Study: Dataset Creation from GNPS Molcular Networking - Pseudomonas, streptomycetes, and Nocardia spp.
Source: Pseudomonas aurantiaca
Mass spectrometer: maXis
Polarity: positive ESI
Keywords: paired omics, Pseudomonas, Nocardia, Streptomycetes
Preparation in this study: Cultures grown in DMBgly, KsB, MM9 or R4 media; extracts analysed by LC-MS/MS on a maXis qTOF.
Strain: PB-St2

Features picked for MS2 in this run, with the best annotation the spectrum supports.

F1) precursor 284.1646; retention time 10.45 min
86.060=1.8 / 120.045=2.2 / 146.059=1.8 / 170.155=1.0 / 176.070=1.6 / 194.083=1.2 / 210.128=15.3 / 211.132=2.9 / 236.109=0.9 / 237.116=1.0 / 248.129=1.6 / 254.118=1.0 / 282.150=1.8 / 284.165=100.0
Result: C18H22NO2+; most likely C18H21NO2 as [M+H]+. No structure assigned.
Fragment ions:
86.060 C4H8NO+
120.045 C7H6NO+
146.059 C9H8NO+
210.128 C15H16N+
236.109 C16H14NO+
254.118 C16H16NO2+
284.165 C18H22NO2+ precursor

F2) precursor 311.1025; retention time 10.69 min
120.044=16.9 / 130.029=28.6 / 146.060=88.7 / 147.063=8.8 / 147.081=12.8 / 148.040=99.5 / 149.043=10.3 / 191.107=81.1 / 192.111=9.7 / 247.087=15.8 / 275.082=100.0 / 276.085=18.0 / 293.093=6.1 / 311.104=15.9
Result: C17H15N2O4+; most likely C17H14N2O4 as [M+H]+. No structure assigned.
Fragment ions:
120.044 C7H6NO+
146.060 C9H8NO+
147.081 C10H11O+
148.040 C8H6NO2+
247.087 C16H11N2O+
275.082 C17H11N2O2+
293.093 C17H13N2O3+
311.104 C17H15N2O4+ precursor

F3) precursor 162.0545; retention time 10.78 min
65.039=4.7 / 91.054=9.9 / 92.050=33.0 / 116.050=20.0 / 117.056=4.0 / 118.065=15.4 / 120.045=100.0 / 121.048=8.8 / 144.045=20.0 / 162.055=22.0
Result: Ion formula C9H8NO2+; adduct and structure open.
Possible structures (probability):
Cc1nc2ccccc2c(=O)o1 as [M+H]+, p=0.09
N-Acetylanthranilic acid, CC(=O)Nc1ccccc1C(=O)O as [M+H-H2O]+, p=0.06
none of these, p=0.85
Fragment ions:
65.039 C5H5+
91.054 C7H7+
92.050 C6H6N+
116.050 C8H6N+
118.065 C8H8N+
120.045 C7H6NO+
144.045 C9H6NO+
162.055 C9H8NO2+ precursor

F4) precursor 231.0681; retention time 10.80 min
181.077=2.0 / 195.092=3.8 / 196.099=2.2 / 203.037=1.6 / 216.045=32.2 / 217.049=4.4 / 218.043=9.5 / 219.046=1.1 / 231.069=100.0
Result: C13H12ClN2+; most likely C13H11ClN2 as [M+H]+. No structure assigned.
Possible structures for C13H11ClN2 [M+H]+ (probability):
CCc1nccc2c1[nH]c1ccc(Cl)cc12 (in silico), p=0.10
3-chloro-1-ethyl-9H-pyrido[3,4-b]indole, CCc1nc(Cl)cc2c1[nH]c1ccccc12, p=0.08
none of these, p=0.82
Fragment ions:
181.077 C12H9N2+
195.092 C13H11N2+
203.037 C11H8ClN2+
216.045 C12H9ClN2+•
231.069 C13H12ClN2+ precursor

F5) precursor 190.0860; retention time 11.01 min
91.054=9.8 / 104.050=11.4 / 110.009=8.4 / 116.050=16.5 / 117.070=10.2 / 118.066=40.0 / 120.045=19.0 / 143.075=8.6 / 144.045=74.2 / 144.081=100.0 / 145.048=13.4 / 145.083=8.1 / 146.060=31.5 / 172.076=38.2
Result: C11H12NO2+; most likely C11H11NO2 as [M+H]+. No structure assigned.
Possible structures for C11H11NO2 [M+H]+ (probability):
2-hydroxy-1-(1H-indol-3-yl)propan-1-one, CC(O)C(=O)c1c[nH]c2ccccc12, p=0.39
none of these, p=0.61
Fragment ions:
91.054 C7H7+
104.050 C7H6N+
116.050 C8H6N+
117.070 C9H9+
118.066 C8H8N+
120.045 C7H6NO+
144.045 C9H6NO+
144.081 C10H10N+
146.060 C9H8NO+
172.076 C11H10NO+

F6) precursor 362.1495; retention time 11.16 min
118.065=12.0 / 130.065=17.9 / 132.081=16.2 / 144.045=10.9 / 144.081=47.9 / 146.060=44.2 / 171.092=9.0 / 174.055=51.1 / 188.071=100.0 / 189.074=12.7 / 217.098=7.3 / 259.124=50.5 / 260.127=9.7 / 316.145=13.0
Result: C21H20N3O3+; most likely C21H19N3O3 as [M+H]+. No structure assigned.
Possible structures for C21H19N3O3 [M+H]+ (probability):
Indole-3-acetyl-L-tryptophan, O=C(Cc1c[nH]c2ccccc12)NC(Cc1c[nH]c2ccccc12)C(=O)O, p=0.17
O=C(CNC(Cc1c[nH]c2ccccc12)C(=O)O)c1c[nH]c2ccccc12 (in silico), p=0.06
none of these, p=0.77
Fragment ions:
118.065 C8H8N+
130.065 C9H8N+
132.081 C9H10N+
144.045 C9H6NO+
144.081 C10H10N+
146.060 C9H8NO+
171.092 C11H11N2+
174.055 C10H8NO2+
188.071 C11H10NO2+
217.098 C12H13N2O2+
259.124 C18H15N2+
316.145 C20H18N3O+

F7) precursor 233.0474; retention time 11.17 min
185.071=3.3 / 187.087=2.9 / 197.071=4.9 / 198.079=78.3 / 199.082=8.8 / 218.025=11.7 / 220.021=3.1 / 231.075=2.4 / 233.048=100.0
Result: C12H10ClN2O+; most likely C12H9ClN2O as [M+H]+. No structure assigned.
Fragment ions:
185.071 C11H9N2O+
197.071 C12H9N2O+
198.079 C12H10N2O+•
218.025 C11H7ClN2O+•
233.048 C12H10ClN2O+ precursor

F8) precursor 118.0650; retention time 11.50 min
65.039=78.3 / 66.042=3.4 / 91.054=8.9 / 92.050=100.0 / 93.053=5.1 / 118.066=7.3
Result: Ion formula C8H8N+; adduct and structure open.
Fragment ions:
65.039 C5H5+
91.054 C7H7+
92.050 C6H6N+
118.066 C8H8N+ precursor

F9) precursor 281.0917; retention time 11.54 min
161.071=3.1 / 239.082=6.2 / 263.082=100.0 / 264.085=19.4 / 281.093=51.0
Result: C16H13N2O3+; most likely C16H12N2O3 as [M+H]+. No structure assigned.
Fragment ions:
239.082 C14H11N2O2+
263.082 C16H11N2O2+
281.093 C16H13N2O3+ precursor

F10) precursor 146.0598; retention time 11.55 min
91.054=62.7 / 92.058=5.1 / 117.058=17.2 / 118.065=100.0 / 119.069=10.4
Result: Ion formula C9H8NO+; adduct and structure open.
Fragment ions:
91.054 C7H7+
117.058 C8H7N+•
118.065 C8H8N+

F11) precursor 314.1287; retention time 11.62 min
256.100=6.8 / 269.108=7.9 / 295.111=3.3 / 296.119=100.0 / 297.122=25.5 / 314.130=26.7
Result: C20H16N3O+; most likely C20H15N3O as [M+H]+. No structure assigned.
Possible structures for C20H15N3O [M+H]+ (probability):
OC1CNc2c1c1c3ccccc3[nH]c1c1[nH]c3ccccc3c21 (in silico), p=0.14
none of these, p=0.86
Fragment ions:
269.108 C19H13N2+
296.119 C20H14N3+

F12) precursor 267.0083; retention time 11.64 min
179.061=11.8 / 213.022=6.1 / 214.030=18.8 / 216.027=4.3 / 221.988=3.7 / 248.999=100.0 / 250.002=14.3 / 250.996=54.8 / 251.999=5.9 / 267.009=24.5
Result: C12H9Cl2N2O+; most likely C12H8Cl2N2O as [M+H]+. No structure assigned.
Fragment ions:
179.061 C12H7N2+
213.022 C12H6ClN2+
214.030 C12H7ClN2+•
248.999 C12H7Cl2N2+
267.009 C12H9Cl2N2O+ precursor

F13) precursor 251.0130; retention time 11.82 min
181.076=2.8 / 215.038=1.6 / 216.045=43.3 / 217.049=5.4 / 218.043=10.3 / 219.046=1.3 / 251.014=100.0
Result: C12H9Cl2N2+; most likely C12H8Cl2N2 as [M+H]+. No structure assigned.
Fragment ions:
181.076 C12H9N2+
216.045 C12H9ClN2+•
251.014 C12H9Cl2N2+ precursor

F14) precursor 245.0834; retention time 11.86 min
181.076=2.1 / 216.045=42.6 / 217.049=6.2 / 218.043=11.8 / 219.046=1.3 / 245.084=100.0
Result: C14H14ClN2+; most likely C14H13ClN2 as [M+H]+. No structure assigned.
Possible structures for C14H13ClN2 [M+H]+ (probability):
CCCc1nccc2c1[nH]c1ccc(Cl)cc12 (in silico), p=0.19
3-chloro-1-propyl-9H-pyrido[3,4-b]indole, CCCc1nc(Cl)cc2c1[nH]c1ccccc12, p=0.07
none of these, p=0.74
Fragment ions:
181.076 C12H9N2+
216.045 C12H9ClN2+•
245.084 C14H14ClN2+ precursor

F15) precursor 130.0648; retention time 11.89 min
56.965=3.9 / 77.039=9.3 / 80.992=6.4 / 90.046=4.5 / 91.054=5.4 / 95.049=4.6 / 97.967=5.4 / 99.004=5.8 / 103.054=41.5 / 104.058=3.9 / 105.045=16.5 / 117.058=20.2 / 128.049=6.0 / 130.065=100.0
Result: C9H8N+; most likely C9H7N as [M+H]+. No structure assigned.
Fragment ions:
77.039 C6H5+
90.046 C7H6+•
91.054 C7H7+
103.054 C8H7+
117.058 C8H7N+•
130.065 C9H8N+ precursor

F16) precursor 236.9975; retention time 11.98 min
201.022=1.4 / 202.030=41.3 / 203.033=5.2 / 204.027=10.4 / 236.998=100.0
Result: C11H7Cl2N2+; most likely C11H6Cl2N2 as [M+H]+. No structure assigned.
Possible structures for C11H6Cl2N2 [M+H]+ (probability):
7,8-dichloropyrido[1,2-a]benzimidazole, Clc1cc2nc3ccccn3c2cc1Cl, p=0.08
1,6-dichloro-9H-pyrido[3,4-b]indole, Clc1ccc2[nH]c3c(Cl)nccc3c2c1, p=0.05
none of these, p=0.87
Fragment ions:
202.030 C11H7ClN2+•
236.998 C11H7Cl2N2+ precursor

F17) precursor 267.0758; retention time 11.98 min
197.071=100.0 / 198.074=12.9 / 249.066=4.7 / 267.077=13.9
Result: C15H11N2O3+; most likely C15H10N2O3 as [M+H]+. No structure assigned.
Fragment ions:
197.071 C12H9N2O+
249.066 C15H9N2O2+
267.077 C15H11N2O3+ precursor

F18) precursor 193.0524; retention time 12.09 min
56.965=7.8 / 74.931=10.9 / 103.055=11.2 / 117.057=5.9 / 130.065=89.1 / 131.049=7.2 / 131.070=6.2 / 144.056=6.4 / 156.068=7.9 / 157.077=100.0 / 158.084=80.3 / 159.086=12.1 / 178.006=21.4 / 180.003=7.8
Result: C10H10ClN2+; most likely C10H9ClN2 as [M+H]+. No structure assigned.
Fragment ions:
103.055 C8H7+
130.065 C9H8N+
157.077 C10H9N2+
158.084 C10H10N2+•

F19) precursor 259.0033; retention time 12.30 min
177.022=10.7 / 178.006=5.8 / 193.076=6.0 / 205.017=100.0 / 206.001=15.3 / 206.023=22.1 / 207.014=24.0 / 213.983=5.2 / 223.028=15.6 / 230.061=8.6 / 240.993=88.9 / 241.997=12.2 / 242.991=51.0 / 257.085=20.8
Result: C10H9Cl2N2O2+; most likely C10H8Cl2N2O2 as [M+H]+. No structure assigned.
Fragment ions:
177.022 C9H6ClN2+
178.006 C9H5ClNO+
205.017 C10H6ClN2O+
206.001 C7H8Cl2N2O+•
213.983 C9H6Cl2NO+
223.028 C10H8ClN2O2+
240.993 C10H7Cl2N2O+

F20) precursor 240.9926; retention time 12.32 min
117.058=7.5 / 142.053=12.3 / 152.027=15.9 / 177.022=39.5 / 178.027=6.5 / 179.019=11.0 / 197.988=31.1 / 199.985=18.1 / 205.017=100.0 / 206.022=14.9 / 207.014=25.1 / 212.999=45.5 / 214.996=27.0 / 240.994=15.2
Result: C10H7Cl2N2O+; most likely C10H6Cl2N2O as [M+H]+. No structure assigned.
Fragment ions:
142.053 C9H6N2+•
152.027 C8H7ClN+
177.022 C9H6ClN2+
197.988 C9H6Cl2N+
205.017 C10H6ClN2O+
212.999 C9H7Cl2N2+
240.994 C10H7Cl2N2O+ precursor
